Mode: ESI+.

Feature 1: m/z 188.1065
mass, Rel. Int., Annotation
93.0577, 5, 
94.0647, 6, C6H8N+
95.0499, 9, C6H7O+
107.0724, 25, C7H9N+•
130.0641, 6, C9H8N+
131.0722, 5, 
144.0802, 64, C10H10N+
145.0867, 12, 
146.0939, 5, 
158.0968, 4, C11H12N+
172.0754, 7, C11H10NO+
173.0822, 4, 
186.0902, 3, 
188.1065, 100, C12H14NO+ (precursor)
Result: The ion is C12H14NO+. Class: Pyridines and derivatives. Eluted at 1.7 min.

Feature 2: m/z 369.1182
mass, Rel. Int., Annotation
89.0382, 3, 
117.0343, 4, 
135.0434, 7, C8H7O2+
145.0277, 50, C9H5O2+
146.0319, 5, 
147.0437, 32, C9H7O2+
148.0460, 5, 
149.0620, 9, 
163.0383, 55, C9H7O3+
164.0412, 5, 
177.0536, 100, C10H9O3+
178.0579, 6, 
195.0865, 7, C7H15O6+
208.0894, 4, 
Result: 3-O-Feruloylquinic acid, COc1cc(C=CC(=O)OC2CC(O)(C(=O)O)CC(O)C2O)ccc1O or a close isomer (C17H20O9, [M+H]+). Class: Organooxygen compounds. Eluted at 2.2 min.
Chance of each structure for C17H20O9 [M+H]+: 3-O-Feruloylquinic acid, COc1cc(C=CC(=O)OC2CC(O)(C(=O)O)CC(O)C2O)ccc1O: 0.45 | COc1ccc(C=CC(=O)OC2CC(O)(C(=O)O)CC(O)C2O)cc1O: 0.08 | 4-Feruloylquinic acid, COc1cc(C=CC(=O)OC2C(O)CC(O)(C(=O)O)CC2O)ccc1O: 0.04 | something else: 0.43

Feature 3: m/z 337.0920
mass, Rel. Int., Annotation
117.0332, 4, C8H5O+
135.0435, 16, C8H7O2+
145.0275, 13, C9H5O2+
163.0383, 100, C9H7O3+
164.0418, 9, 
Result: The ion is C16H17O8+. Class: Cinnamic acids and derivatives. Eluted at 3.4 min.

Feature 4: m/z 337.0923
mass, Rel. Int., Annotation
111.0438, 11, C6H7O2+
117.0325, 3, 
135.0430, 13, C8H7O2+
145.0272, 10, C9H5O2+
163.0377, 100, C9H7O3+
164.0420, 10, 
181.0496, 10, C9H9O4+
Result: Likely formula C16H16O8 ([M+H]+, ion C16H17O8+). Class: Cinnamic acids and derivatives. Eluted at 2.7 min.
Chance of each structure for C16H16O8 [M+H]+: Dactylifric acid, O=C(C=Cc1ccc(O)c(O)c1)OC1C=C(C(=O)O)CC(O)C1O: 0.14 | 3-Caffeoylquinic acid lactone, O=C(C=Cc1ccc(O)c(O)c1)OC1CC2(O)CC(OC2=O)C1O: 0.09 | 4-o-caffeoylshikimic acid, O=C(C=Cc1ccc(O)c(O)c1)OC1C(O)C=C(C(=O)O)CC1O: 0.07 | O=C(C=Cc1ccc(O)c(O)c1)OC12CC(O)C(O)C(C1)OC2=O: 0.05 | something else: 0.65

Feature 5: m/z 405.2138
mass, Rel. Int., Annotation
84.0444, 6, C4H6NO+
86.0965, 37, C5H12N+
120.0795, 12, C8H10N+
125.0718, 4, 
131.1174, 9, C6H15N2O+
136.0747, 100, C8H10NO+
137.0776, 8, 
153.0623, 7, 
195.0852, 3, 
202.0861, 10, C12H12NO2+
247.1075, 72, C13H15N2O3+
248.1044, 7, C17H14NO+
275.1056, 5, 
403.1586, 4, 
Result: Likely formula C20H28N4O5 ([M+H]+, ion C20H29N4O5+). Eluted at 3.5 min.

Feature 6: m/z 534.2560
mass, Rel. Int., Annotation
129.0657, 15, C5H9N2O2+
136.0749, 100, C8H10NO+
137.0784, 8, 
163.0379, 7, C9H7O3+
167.0798, 4, 
195.0845, 10, 
212.1018, 14, C9H14N3O3+
240.0976, 24, C10H14N3O4+
247.1082, 5, C13H15N2O3+
295.1655, 20, C15H23N2O4+
296.1666, 5, 
358.1425, 6, C23H20NO3+
403.1582, 6, C19H23N4O6+
531.2006, 4, 
Result: Likely formula C25H35N5O8 ([M+H]+, ion C25H36N5O8+). Eluted at 3.7 min.
Chance of each structure for C25H35N5O8 [M+H]+: CC(C)CC(NC(=O)C(Cc1ccc(O)cc1)NC(=O)C(CCC(N)=O)NC(=O)C1CCC(=O)N1)C(=O)O (in silico): 0.08 | CCC(C)C(NC(=O)C(Cc1ccc(O)cc1)NC(=O)C(CCC(N)=O)NC(=O)C1CCC(=O)N1)C(=O)O (in silico): 0.04 | something else: 0.88

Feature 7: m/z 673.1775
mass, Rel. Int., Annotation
163.0383, 100, C9H7O3+
164.0418, 10, 
181.0490, 10, C9H9O4+
337.0923, 16, C16H17O8+
338.0948, 3, 
Result: The ion is C32H33O16+. Eluted at 3.4 min.

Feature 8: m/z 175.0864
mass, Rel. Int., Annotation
103.0536, 12, C8H7+
120.0795, 7, C8H10N+
130.0637, 100, C9H8N+
133.0533, 5, 
148.0763, 7, C9H10NO+
150.0540, 6, 
Result: Likely formula C10H10N2O ([M+H]+, ion C10H11N2O+). Eluted at 2.7 min.
Chance of each structure for C10H10N2O [M+H]+: indole-3-acetamide, NC(=O)Cc1c[nH]c2ccccc12: 0.47 | 1,3-dihydro-5-methyl-2h-1,4-benzodiazepen-2-one, CC1=NCC(O)=Nc2ccccc21: 0.04 | something else: 0.49

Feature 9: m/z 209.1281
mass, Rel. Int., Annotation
105.0701, 6, C8H9+
115.0538, 11, C9H7+
120.0787, 12, 
135.0906, 18, C8H11N2+
137.1068, 10, C8H13N2+
143.0488, 6, 
146.0841, 8, 
149.1068, 35, C9H13N2+
150.1147, 20, C9H14N2+•
161.1064, 100, C10H13N2+
162.1112, 6, 
163.1234, 6, C10H15N2+
195.0899, 16, 
209.1254, 8, C11H17N2O2+ (precursor)
Result: The ion is C11H17N2O2+. Eluted at 3.4 min.

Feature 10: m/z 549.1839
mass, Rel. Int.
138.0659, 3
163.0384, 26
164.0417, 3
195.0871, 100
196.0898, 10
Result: Unknown. Eluted at 2.1 min.

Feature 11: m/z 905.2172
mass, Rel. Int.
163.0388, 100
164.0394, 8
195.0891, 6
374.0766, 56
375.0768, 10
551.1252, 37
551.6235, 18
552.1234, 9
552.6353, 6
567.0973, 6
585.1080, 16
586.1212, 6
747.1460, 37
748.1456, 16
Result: No confident match or formula. Eluted at 2.2 min.

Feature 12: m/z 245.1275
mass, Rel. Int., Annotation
70.0652, 6, C4H8N+
98.0605, 5, C5H8NO+
103.0542, 6, C8H7+
120.0800, 48, C8H10N+
148.0729, 6, 
153.0660, 11, C7H9N2O2+
154.0731, 100, C7H10N2O2+•
155.0750, 12, 
172.1104, 15, C12H14N+
217.1324, 11, C13H17N2O+
229.0748, 4, 
243.1112, 5, 
243.1479, 5, 
245.1288, 15, C14H17N2O2+ (precursor)
Result: The ion is C14H17N2O2+. Class: Carboxylic acids and derivatives. Eluted at 3.5 min.

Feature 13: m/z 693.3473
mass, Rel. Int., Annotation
86.0957, 8, C5H12N+
110.0707, 56, C5H8N3+
155.0920, 71, C6H11N4O+
159.0912, 64, C10H11N2+
163.0389, 29, C9H7O3+
240.0967, 21, 
296.1496, 14, 
324.1449, 15, 
341.1732, 14, 
353.1826, 22, 
511.2662, 9, 
648.3289, 16, 
676.3213, 16, C33H42N9O7+
693.3473, 100, C33H45N10O7+ (precursor)
Result: Likely formula C33H44N10O7 ([M+H]+, ion C33H45N10O7+). Class: Polypeptides. Eluted at 3.7 min.

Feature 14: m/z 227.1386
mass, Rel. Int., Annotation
121.0750, 7, C7H9N2+
122.0829, 15, C7H10N2+•
135.0913, 7, C8H11N2+
136.0979, 22, C8H12N2+•
137.1066, 100, C8H13N2+
148.0982, 11, C9H12N2+•
149.1066, 26, C9H13N2+
161.1062, 18, C10H13N2+
163.1219, 25, C10H15N2+
165.1006, 8, C9H13N2O+
168.0721, 6, 
191.1194, 26, 
210.0742, 8, 
227.1389, 11, C11H19N2O3+ (precursor)
Result: Likely formula C11H18N2O3 ([M+H]+, ion C11H19N2O3+). Class: Diazines. Eluted at 1.8 min.

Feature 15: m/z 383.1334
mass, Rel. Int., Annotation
117.0326, 3, 
135.0437, 9, C8H7O2+
137.0609, 3, 
145.0279, 22, C9H5O2+
147.0416, 3, 
163.0383, 100, C9H7O3+
164.0421, 9, 
177.0550, 24, C10H9O3+
189.0606, 3, 
338.1384, 3, 
365.1292, 3, 
367.1519, 2, 
381.1502, 4, 
381.1745, 4, 
Result: Likely formula C18H22O9 ([M+H]+, ion C18H23O9+). Eluted at 3.6 min.
Chance of each structure for C18H22O9 [M+H]+: Ethyl chlorogenate, CCOC(=O)C1(O)CC(O)C(O)C(OC(=O)C=Cc2ccc(O)c(O)c2)C1: 0.44 | Ethyl 4-O-caffeoylquinate, CCOC(=O)C1(O)CC(O)C(OC(=O)C=Cc2ccc(O)c(O)c2)C(O)C1: 0.06 | COC(=O)C1(O)CC(O)C(OC(=O)C=Cc2ccc(O)c(OC)c2)C(O)C1: 0.03 | something else: 0.47

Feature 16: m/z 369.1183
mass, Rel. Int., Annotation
117.0326, 10, C8H5O+
135.0433, 5, C8H7O2+
145.0276, 56, C9H5O2+
146.0314, 6, 
149.0591, 8, C9H9O2+
163.0385, 27, C9H7O3+
164.0415, 3, 
177.0541, 100, C10H9O3+
178.0575, 10, 
Result: 3-O-Feruloylquinic acid, COc1cc(C=CC(=O)OC2CC(O)(C(=O)O)CC(O)C2O)ccc1O or a close isomer (C17H20O9, [M+H]+). Class: Organooxygen compounds. Eluted at 3.4 min.
Chance of each structure for C17H20O9 [M+H]+: 3-O-Feruloylquinic acid, COc1cc(C=CC(=O)OC2CC(O)(C(=O)O)CC(O)C2O)ccc1O: 0.35 | COc1ccc(C=CC(=O)OC2CC(O)(C(=O)O)CC(O)C2O)cc1O: 0.08 | 4-Feruloylquinic acid, COc1cc(C=CC(=O)OC2C(O)CC(O)(C(=O)O)CC2O)ccc1O: 0.04 | something else: 0.53

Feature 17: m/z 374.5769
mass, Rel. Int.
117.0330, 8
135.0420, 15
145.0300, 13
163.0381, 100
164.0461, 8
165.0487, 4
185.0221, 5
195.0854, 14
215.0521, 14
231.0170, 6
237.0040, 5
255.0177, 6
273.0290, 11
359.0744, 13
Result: No confident match or formula. Eluted at 2.3 min.

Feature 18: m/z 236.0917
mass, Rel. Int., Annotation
120.0438, 14, C7H6NO+
133.0504, 22, 
134.0606, 12, C8H8NO+
147.0674, 36, C9H9NO+•
148.0391, 35, C8H6NO2+
148.0732, 45, 
149.0458, 13, C8H7NO2+•
149.0741, 11, 
162.0898, 53, C10H12NO+
163.0401, 17, 
163.0950, 12, 
172.0742, 24, C11H10NO+
190.0853, 100, C11H12NO2+
191.0895, 11, 
Result: Likely formula C12H13NO4 ([M+H]+, ion C12H14NO4+). Eluted at 3.3 min.

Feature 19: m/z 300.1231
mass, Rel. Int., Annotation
200.1079, 2, 
201.1151, 2, C13H15NO+•
228.1031, 2, 
244.1318, 3, C15H18NO2+
254.1198, 2, 
259.0786, 3, 
270.0792, 2, 
272.1259, 3, C16H18NO3+
284.0907, 12, C16H14NO4+
285.0985, 14, C16H15NO4+•
286.1015, 3, 
298.1052, 5, 
298.1372, 2, 
300.1229, 100, C17H18NO4+ (precursor)
Result: Likely formula C17H17NO4 ([M+H]+, ion C17H18NO4+). Eluted at 3.0 min.
Chance of each structure for C17H17NO4 [M+H]+: Cc1c(-c2cc3cc(N(C)C)ccc3o2)oc(=O)c(C)c1O: 0.29 | Cereolactam, Cc1cc(O)c2c3c(c(O)c4c(c13)OC(C)C4(C)C)NC2=O: 0.07 | CCNc1ccc2oc(-c3oc(=O)c(C)c(O)c3C)cc2c1: 0.03 | something else: 0.61

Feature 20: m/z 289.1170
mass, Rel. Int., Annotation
163.0378, 4, 
179.0323, 5, C9H7O4+
213.1018, 10, C13H13N2O+
215.0823, 5, C12H11N2O2+
228.0987, 4, 
229.0965, 100, C13H13N2O2+
230.1028, 59, C13H14N2O2+•
231.1058, 9, 
243.1122, 13, C14H15N2O2+
244.1192, 5, 
245.1278, 5, C14H17N2O2+
271.1071, 7, C15H15N2O3+
287.1420, 5, 
289.1184, 38, C15H17N2O4+ (precursor)
Result: Likely formula C15H16N2O4 ([M+H]+, ion C15H17N2O4+). Eluted at 3.6 min.

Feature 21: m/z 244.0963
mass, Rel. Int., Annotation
106.0656, 21, C7H8N+
108.0434, 39, C6H6NO+
122.0581, 19, 
123.0436, 100, C7H7O2+
124.0467, 11, 
133.0509, 14, C8H7NO+•
134.0607, 77, C8H8NO+
158.0926, 11, 
184.0755, 15, C12H10NO+
198.0879, 14, 
200.0676, 12, 
200.1103, 14, 
242.1175, 16, 
244.0952, 61, C14H14NO3+ (precursor)
Result: Likely formula C14H13NO3 ([M+H]+, ion C14H14NO3+). Eluted at 2.9 min.

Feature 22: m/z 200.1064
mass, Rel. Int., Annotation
79.0550, 9, C6H7+
96.0431, 3, 
103.0555, 15, 
105.0426, 8, 
105.0693, 100, C8H9+
106.0713, 6, 
184.0779, 3, 
200.1070, 18, C13H14NO+ (precursor)
Result: The ion is C13H14NO+. Eluted at 2.7 min.

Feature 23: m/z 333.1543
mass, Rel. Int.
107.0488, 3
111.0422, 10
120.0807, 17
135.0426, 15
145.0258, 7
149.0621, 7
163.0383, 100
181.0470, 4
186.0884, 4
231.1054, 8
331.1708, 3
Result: No confident match or formula. Eluted at 2.8 min.

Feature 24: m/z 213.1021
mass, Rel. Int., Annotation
105.0699, 7, C8H9+
140.0507, 4, 
142.0659, 5, 
159.0930, 3, 
167.0608, 9, C11H7N2+
168.0793, 5, C12H10N+
173.0847, 4, 
195.0910, 100, C13H11N2+
196.0737, 4, 
196.0961, 12, 
197.0863, 3, 
199.0621, 4, 
201.0692, 3, 
213.1005, 16, C13H13N2O+ (precursor)
Result: Likely formula C13H12N2O ([M+H]+, ion C13H13N2O+). Eluted at 3.5 min.
Chance of each structure for C13H12N2O [M+H]+: Cordysinin C, CC(O)c1nccc2c1[nH]c1ccccc12: 0.13 | 2-(1H-perimidin-2-yl)ethanol, OCCC1=Nc2cccc3cccc(c23)N1: 0.04 | 2-(9H-beta-Carbolin-1-yl)ethanol, OCCc1nccc2c1[nH]c1ccccc12: 0.04 | something else: 0.79

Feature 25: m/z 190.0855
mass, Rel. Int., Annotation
95.0486, 37, C6H7O+
96.0463, 9, 
108.0433, 12, C6H6NO+
109.0514, 19, C6H7NO+•
118.0666, 8, 
133.0515, 13, C8H7NO+•
134.0569, 7, 
141.0556, 8, C10H7N+•
146.0593, 36, C9H8NO+
147.0691, 14, 
148.0751, 14, C9H10NO+
160.0746, 18, C10H10NO+
170.0607, 10, 
190.0857, 100, C11H12NO2+ (precursor)
Result: The ion is C11H12NO2+. Eluted at 3.2 min.

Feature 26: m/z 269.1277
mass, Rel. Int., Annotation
163.1251, 7, 
182.0829, 10, C12H10N2+•
195.0905, 8, C13H11N2+
208.0990, 12, C14H12N2+•
209.1074, 12, C14H13N2+
226.1059, 8, 
227.0879, 8, 
251.1209, 10, 
253.0974, 15, C15H13N2O2+
254.1056, 54, C15H14N2O2+•
255.1000, 11, 
267.0851, 10, 
267.1284, 9, 
269.1284, 100, C16H17N2O2+ (precursor)
Result: Likely formula C16H16N2O2 ([M+H]+, ion C16H17N2O2+). Eluted at 3.6 min.

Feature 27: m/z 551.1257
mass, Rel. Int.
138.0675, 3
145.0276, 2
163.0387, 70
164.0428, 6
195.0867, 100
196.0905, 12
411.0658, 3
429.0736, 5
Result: No annotation. Eluted at 2.4 min.

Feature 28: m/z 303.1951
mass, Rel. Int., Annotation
105.0703, 52, C8H9+
119.0852, 98, C9H11+
129.0684, 24, C10H9+
131.0849, 100, C10H11+
143.0849, 35, C11H11+
145.1003, 44, C11H13+
155.0841, 44, C12H11+
157.1014, 45, C12H13+
169.1003, 39, C13H13+
183.1153, 52, C14H15+
211.1480, 98, C16H19+
229.1210, 27, C15H17O2+
239.1802, 35, C18H23+
285.1826, 50, C19H25O2+
Result: The ion is C19H27O3+. Eluted at 3.8 min.

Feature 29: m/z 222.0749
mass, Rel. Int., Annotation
120.0453, 8, 
120.0811, 8, C8H10N+
122.0592, 23, C7H8NO+
133.0507, 57, C8H7NO+•
134.0590, 26, C8H8NO+
136.0768, 7, 
146.0626, 11, 
148.0381, 19, C8H6NO2+
148.0759, 100, C9H10NO+
149.0792, 8, 
158.0583, 13, C10H8NO+
159.0646, 7, 
176.0696, 98, C10H10NO2+
177.0747, 8, 
Result: Likely formula C11H11NO4 ([M+H]+, ion C11H12NO4+). Eluted at 2.1 min.
Chance of each structure for C11H11NO4 [M+H]+: 1-(4-hydroxyphenyl)-5-oxopyrrolidine-2-carboxylic acid, O=C(O)C1CCC(=O)N1c1ccc(O)cc1: 0.31 | O=C(O)C1CCc2ccc(O)cc2NC1=O: 0.07 | O=C1CCC(C(=O)O)c2cc(O)ccc2N1: 0.04 | O=C1CCC(C(=O)O)Nc2ccc(O)cc21 (in silico): 0.03 | something else: 0.55

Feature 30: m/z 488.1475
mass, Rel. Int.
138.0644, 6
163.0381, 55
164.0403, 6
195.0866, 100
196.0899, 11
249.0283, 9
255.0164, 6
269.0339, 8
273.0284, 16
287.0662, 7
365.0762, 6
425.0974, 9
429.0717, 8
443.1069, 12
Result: No annotation. Eluted at 2.2 min.

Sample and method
Source given for the study: food fermentation metagenome
Mass spectrometer: maXis
Preparation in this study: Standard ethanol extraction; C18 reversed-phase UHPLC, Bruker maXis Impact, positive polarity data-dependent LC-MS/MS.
Run details: method: maXis Impact, C18 RP-UHPLC, positive mode LC-MS/MS; extract: ethanol
Data set: GFOP - Food - Plate4 fermented
